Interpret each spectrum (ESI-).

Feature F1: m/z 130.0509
strong (>30%): 88.0408 [C3H6NO2- (C2H2O lost)]
medium (5-30%): 128.0446 118.9553 88.1169
Assignment: Ion formula C5H8NO3-; adduct and structure open. RT 9.2 min. Energy setting: 40.

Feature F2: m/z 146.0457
strong (>30%): 128.0356 [C5H6NO3- (H2O lost)] 102.0562 [C4H8NO2- (CO2 lost)]
medium (5-30%): 146.0459 [C5H8NO4- (precursor)] 139.8300 109.8921 89.0246 [C3H5O3- (C2H3NO lost)] 78.0043 59.0138 [C2H3O2- acetate or sugar cross-ring ion]
Assignment: C5H9NO4, seen as [M-H]-; assigned to glutamic acid, NC(CCC(=O)O)C(=O)O. Class: Carboxylic acids and derivatives. RT 9.3 min. Energy setting: 40.
Candidates for C5H9NO4 [M-H]-, with the chance of each: glutamic acid, NC(CCC(=O)O)C(=O)O 0.92; not listed 0.08

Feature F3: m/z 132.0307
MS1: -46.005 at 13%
strong (>30%): 132.0300 [C4H6NO4- (precursor)] 115.0037 [C4H3O4- (NH3 lost)] 88.0408 [C3H6NO2- (CO2 lost)] 71.0139 [C3H3O2- (CH3NO2 lost)] 59.0137 [C2H3O2- (C2H3NO2 lost)]
medium (5-30%): 114.0202 [C4H4NO3- (H2O lost)] 70.0475
Assignment: Ion formula C4H6NO4-; adduct and structure open. Class: Carboxylic acids and derivatives. RT 9.3 min. Energy setting: 40.

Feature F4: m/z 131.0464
strong (>30%): 114.0197 [C4H4NO3- (NH3 lost)] 113.0361 [C4H5N2O2- (H2O lost)] 113.0243 101.0243 88.0408 [C3H6NO2- (HNCO lost)] 87.0453 85.0664 75.0089 [C2H3O3- (C2H4N2 lost)] 73.0296 [C3H5O2- (CH2N2O lost)] 71.0139 [C3H3O2- (CH4N2O lost)] 59.0136 [C2H3O2- (C2H4N2O lost)]
medium (5-30%): 95.0247 [C4H3N2O- (2 H2O lost)] 85.0300 72.0093 [C2H2NO2- (C2H5NO lost)] 70.0298 [C3H4NO- (CH3NO2 lost)] 52.9538
Assignment: Ion C4H7N2O3-, likely [M-H]- of C4H8N2O3; structure open. Class: Carboxylic acids and derivatives. RT 9.3 min. Energy setting: 40.

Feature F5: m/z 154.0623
strong (>30%): 154.0625 [C6H8N3O2- (precursor)] 137.0357 [C6H5N2O2- (NH3 lost)] 93.0457 [C5H5N2- (CH3NO2 lost)] 59.0138 [C2H3O2- (C4H5N3 lost)]
medium (5-30%): 110.0726 [C5H8N3- (CO2 lost)] 108.0568 [C5H6N3- (CH2O2 lost)] 73.0296 [C3H5O2- (C3H3N3 lost)] 72.0091 [C2H2NO2- (C4H6N2 lost)]
weak (<5%): 136.0521 [C6H6N3O- (H2O lost)] 81.0459 [C4H5N2- (C2H3NO2 lost)] 67.0301 [C3H3N2- (C3H5NO2 lost)]
Assignment: Ion formula C6H8N3O2-; adduct and structure open. Class: Carboxylic acids and derivatives. RT 9.4 min. Energy setting: 40.

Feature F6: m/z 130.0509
strong (>30%): 122.1636 88.0408 [C3H6NO2- (C2H2O lost)]
medium (5-30%): 61.0677 53.0830
Assignment: Ion formula C5H8NO3-; adduct and structure open. RT 9.4 min. Energy setting: 40.

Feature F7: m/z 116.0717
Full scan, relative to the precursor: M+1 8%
strong (>30%): 116.0718 [C5H10NO2- (precursor)]
medium (5-30%): 59.0136 [C2H3O2- (C3H7N lost)]
weak (<5%): 92.9748 77.0353 74.0252 [C2H4NO2- (C3H6 lost)] 73.0293 [C3H5O2- (C2H5N lost)]
Assignment: Ion formula C5H10NO2-; adduct and structure open. RT 9.5 min. Energy setting: 40.

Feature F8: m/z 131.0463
strong (>30%): 101.0244 85.0301 75.0089 [C2H3O3- (C2H4N2 lost)] 73.0296 [C3H5O2- (CH2N2O lost)] 71.0138 [C3H3O2- (CH4N2O lost)] 59.0138 [C2H3O2- (C2H4N2O lost)]
medium (5-30%): 113.0244 89.0249 [C3H5O3- (CH2N2 lost)] 87.0454 57.0343 [C3H5O- (CH2N2O2 lost)]
Assignment: Ion C4H7N2O3-, likely [M-H]- of C4H8N2O3; structure open. Class: Carboxylic acids and derivatives. RT 9.5 min. Energy setting: 40.

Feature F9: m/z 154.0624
strong (>30%): 154.0625 [C6H8N3O2- (precursor)] 137.0358 [C6H5N2O2- (NH3 lost)] 93.0459 [C5H5N2- (CH3NO2 lost)] 59.0137 [C2H3O2- (C4H5N3 lost)]
medium (5-30%): 136.0517 [C6H6N3O- (H2O lost)] 110.0727 [C5H8N3- (CO2 lost)] 73.0296 [C3H5O2- (C3H3N3 lost)]
weak (<5%): 115.0204 108.0571 [C5H6N3- (CH2O2 lost)] 80.0383 61.0389
Assignment: Ion formula C6H8N3O2-; adduct and structure open. RT 9.6 min. Energy setting: 40.

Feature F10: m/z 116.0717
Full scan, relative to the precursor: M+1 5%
strong (>30%): 116.0718 [C5H10NO2- (precursor)]
medium (5-30%): 59.0137 [C2H3O2- (C3H7N lost)]
weak (<5%): 93.0199 73.0297 [C3H5O2- (C2H5N lost)] 57.0056
Assignment: Ion formula C5H10NO2-; adduct and structure open. RT 9.6 min. Energy setting: 40.

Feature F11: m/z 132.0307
strong (>30%): 132.0301 [C4H6NO4- (precursor)] 115.0036 [C4H3O4- (NH3 lost)] 88.0404 [C3H6NO2- (CO2 lost)] 71.0139 [C3H3O2- (CH3NO2 lost)] 59.0134 [C2H3O2- (C2H3NO2 lost)]
Assignment: Ion formula C4H6NO4-; adduct and structure open. RT 9.7 min. Energy setting: 40.

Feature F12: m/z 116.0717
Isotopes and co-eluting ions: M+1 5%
strong (>30%): 116.0718 [C5H10NO2- (precursor)]
medium (5-30%): 59.0137 [C2H3O2- (C3H7N lost)]
weak (<5%): 73.0294 [C3H5O2- (C2H5N lost)]
Assignment: Ion formula C5H10NO2-; adduct and structure open. RT 9.8 min. Energy setting: 40.

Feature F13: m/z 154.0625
strong (>30%): 59.0137 [C2H3O2- (C4H5N3 lost)]
medium (5-30%): 154.0625 [C6H8N3O2- (precursor)] 137.0357 [C6H5N2O2- (NH3 lost)] 93.0459 [C5H5N2- (CH3NO2 lost)] 73.0296 [C3H5O2- (C3H3N3 lost)]
weak (<5%): 110.0726 108.0569 97.8617
Assignment: Ion formula C6H8N3O2-; adduct and structure open. Class: Carboxylic acids and derivatives. RT 9.9 min. Energy setting: 40.

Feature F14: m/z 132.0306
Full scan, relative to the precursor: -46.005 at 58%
strong (>30%): 115.0035 [C4H3O4- (NH3 lost)] 88.0408 [C3H6NO2- (CO2 lost)] 73.0297 [C3H5O2- (CHNO2 lost)] 71.0142 [C3H3O2- (CH3NO2 lost)]
Assignment: Ion formula C4H6NO4-; adduct and structure open. Class: Carboxylic acids and derivatives. RT 9.9 min. Energy setting: 40.

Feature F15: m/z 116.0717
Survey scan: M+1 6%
strong (>30%): 116.0718 [C5H10NO2- (precursor)]
weak (<5%): 98.0251 91.0584 74.0248 [C2H4NO2- (C3H6 lost)] 73.0298 [C3H5O2- (C2H5N lost)] 59.0136 [C2H3O2- (C3H7N lost)]
Assignment: Ion formula C5H10NO2-; adduct and structure open. RT 10.0 min. Energy setting: 40.

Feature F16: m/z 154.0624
strong (>30%): 59.0137 [C2H3O2- (C4H5N3 lost)]
medium (5-30%): 154.0626 [C6H8N3O2- (precursor)] 137.0356 [C6H5N2O2- (NH3 lost)] 93.0458 [C5H5N2- (CH3NO2 lost)] 73.0297 [C3H5O2- (C3H3N3 lost)]
weak (<5%): 136.0520 131.0555 110.0727 78.9593
Assignment: Ion formula C6H8N3O2-; adduct and structure open. RT 10.1 min. Energy setting: 40.

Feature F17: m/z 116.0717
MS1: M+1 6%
strong (>30%): 116.0718 [C5H10NO2- (precursor)]
weak (<5%): 104.8840 74.0249 [C2H4NO2- (C3H6 lost)] 73.0297 [C3H5O2- (C2H5N lost)] 59.0137 [C2H3O2- (C3H7N lost)] 56.9788
Assignment: Ion formula C5H10NO2-; adduct and structure open. RT 10.2 min. Energy setting: 40.

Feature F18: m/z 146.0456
strong (>30%): 128.0358 [C5H6NO3- (H2O lost)] 102.0562 [C4H8NO2- (CO2 lost)] 89.0250 [C3H5O3- (C2H3NO lost)] 61.9881 59.0136 [C2H3O2- (C3H5NO2 lost)]
Assignment: Ion formula C5H8NO4-; adduct and structure open. Class: Carboxylic acids and derivatives. RT 10.3 min. Energy setting: 40.

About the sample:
Organism: Mus musculus
Mass spectrometer: Thermo Q Exactive Orbitrap
Genotype: myeloid Arg1 knockout (LysM-Cre; Arg1fl/fl)
Material: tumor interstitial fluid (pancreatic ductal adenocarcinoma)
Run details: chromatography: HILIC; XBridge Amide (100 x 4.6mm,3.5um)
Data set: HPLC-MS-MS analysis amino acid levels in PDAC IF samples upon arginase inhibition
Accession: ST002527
